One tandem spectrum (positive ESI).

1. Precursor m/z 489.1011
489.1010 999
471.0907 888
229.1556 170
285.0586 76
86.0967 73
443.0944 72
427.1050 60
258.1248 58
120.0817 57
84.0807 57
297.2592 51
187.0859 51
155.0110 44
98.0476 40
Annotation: Likely formula C21H22O12 ([M+Na]+, ion C21H22NaO12+). Another ion of the same compound would help confirm this. Estimated probability 0.92. Elutes at 180 s.
Fragment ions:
m/z 489.1010 C21H22NaO12+ (precursor)
m/z 471.0907 C21H20NaO11+ (H2O lost)
m/z 443.0944 C20H20NaO10+ (CH2O2 lost)
m/z 285.0586 C10H14NaO8+

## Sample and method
Organism or sample type: Bacillus subtilis
Acquired on: Q Exactive
Study: Bacillus-Fungus interaction IV
Repository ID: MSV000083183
